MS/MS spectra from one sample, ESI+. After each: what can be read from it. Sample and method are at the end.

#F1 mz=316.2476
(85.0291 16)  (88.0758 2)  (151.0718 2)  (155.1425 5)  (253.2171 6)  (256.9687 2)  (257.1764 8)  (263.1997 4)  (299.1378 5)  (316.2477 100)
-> Ion formula C17H34NO4+; adduct and structure open. Class: Fatty Acyls. Elutes at 32 s.

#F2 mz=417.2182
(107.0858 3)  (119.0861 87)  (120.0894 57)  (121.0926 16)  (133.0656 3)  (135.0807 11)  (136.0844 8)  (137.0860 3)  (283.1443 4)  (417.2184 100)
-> Ion C23H30FN2O4+; neutral C23H29FN2O4, RDBE 10; structure open. Elutes at 44 s.

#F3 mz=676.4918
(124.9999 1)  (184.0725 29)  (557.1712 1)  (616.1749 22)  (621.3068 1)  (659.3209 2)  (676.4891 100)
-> phosphatidylcholine; PC 28:1; C36H70NO8P; [M+H]+. Elutes at 279 s.

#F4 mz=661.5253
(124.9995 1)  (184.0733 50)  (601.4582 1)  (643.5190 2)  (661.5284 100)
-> C36H74N2O6P+; most likely C36H73N2O6P as [M+H]+. No structure assigned. Class: Sphingolipids. Elutes at 283 s.

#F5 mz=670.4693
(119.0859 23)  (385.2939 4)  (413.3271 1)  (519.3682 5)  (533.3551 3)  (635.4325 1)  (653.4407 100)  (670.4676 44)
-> Tentative composition C40H64NO7+. Elutes at 321 s.

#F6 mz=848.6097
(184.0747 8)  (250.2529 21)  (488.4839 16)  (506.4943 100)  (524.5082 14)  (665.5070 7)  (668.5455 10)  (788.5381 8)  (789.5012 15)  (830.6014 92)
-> C45H86NO13+; most likely C45H85NO13 as [M+H]+. No structure assigned. Elutes at 330 s.

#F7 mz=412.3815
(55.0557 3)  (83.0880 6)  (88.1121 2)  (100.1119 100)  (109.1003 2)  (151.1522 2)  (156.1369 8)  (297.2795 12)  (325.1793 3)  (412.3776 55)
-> Ion formula C25H50NO3+; adduct and structure open. Elutes at 331 s.

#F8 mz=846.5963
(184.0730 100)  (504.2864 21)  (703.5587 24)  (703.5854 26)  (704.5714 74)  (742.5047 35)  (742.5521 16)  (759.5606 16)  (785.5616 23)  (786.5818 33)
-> Precursor ion composition C49H85NO8P+; no structure assigned. Elutes at 346 s.

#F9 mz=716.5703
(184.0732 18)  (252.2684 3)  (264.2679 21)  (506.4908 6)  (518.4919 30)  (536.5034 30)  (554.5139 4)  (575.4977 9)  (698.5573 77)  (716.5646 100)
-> C40H78NO9+; most likely C40H77NO9 as [M+H]+. No structure assigned. Elutes at 355 s.

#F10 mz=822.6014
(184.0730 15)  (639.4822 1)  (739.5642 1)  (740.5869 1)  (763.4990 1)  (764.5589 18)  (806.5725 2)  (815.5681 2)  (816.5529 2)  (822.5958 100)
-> The ion is best explained as C47H85NO8P+. Elutes at 366 s.

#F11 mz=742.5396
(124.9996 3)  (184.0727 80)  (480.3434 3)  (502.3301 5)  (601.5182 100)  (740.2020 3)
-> Ion formula C41H77NO8P+; adduct and structure open. Class: Glycerophospholipids. Elutes at 389 s.

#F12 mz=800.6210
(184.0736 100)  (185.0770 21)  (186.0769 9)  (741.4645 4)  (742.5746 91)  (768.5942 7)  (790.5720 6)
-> The ion is best explained as C45H87NO8P+. Elutes at 396 s.

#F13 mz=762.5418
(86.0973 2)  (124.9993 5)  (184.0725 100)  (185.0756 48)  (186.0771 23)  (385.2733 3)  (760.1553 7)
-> [M+H]+ of PC O-36:7, C44H76NO7P (rule-based lipid annotation). Elutes at 402 s.

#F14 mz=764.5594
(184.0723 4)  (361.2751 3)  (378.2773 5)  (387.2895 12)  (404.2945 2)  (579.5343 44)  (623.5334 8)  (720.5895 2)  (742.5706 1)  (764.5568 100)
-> Ion formula C44H79NO7P+; adduct and structure open. Class: Glycerophospholipids. Elutes at 418 s.

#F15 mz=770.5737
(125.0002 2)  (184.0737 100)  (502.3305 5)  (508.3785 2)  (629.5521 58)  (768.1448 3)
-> Ion formula C43H81NO8P+; adduct and structure open. Class: Glycerophospholipids. Elutes at 430 s.

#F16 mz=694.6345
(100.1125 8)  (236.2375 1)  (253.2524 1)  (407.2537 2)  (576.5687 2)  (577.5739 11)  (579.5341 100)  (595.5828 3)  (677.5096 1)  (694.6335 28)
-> Tentative composition C43H84NO5+. Elutes at 477 s.

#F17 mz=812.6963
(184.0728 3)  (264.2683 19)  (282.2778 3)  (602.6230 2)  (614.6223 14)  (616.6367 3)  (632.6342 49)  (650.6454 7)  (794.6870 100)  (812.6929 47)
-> Ion formula C48H94NO8+; adduct and structure open. Class: Sphingolipids. Elutes at 501 s.

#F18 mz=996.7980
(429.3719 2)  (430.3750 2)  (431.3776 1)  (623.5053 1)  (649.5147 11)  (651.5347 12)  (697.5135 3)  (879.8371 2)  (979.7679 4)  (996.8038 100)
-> [M+NH4]+ of TG 62:12, C65H102O6 (rule-based lipid annotation). Elutes at 606 s.

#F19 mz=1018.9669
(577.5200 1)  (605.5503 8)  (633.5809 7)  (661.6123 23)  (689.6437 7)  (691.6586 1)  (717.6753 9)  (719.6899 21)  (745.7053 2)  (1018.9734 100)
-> Tentative composition C65H128NO6+. Elutes at 722 s.

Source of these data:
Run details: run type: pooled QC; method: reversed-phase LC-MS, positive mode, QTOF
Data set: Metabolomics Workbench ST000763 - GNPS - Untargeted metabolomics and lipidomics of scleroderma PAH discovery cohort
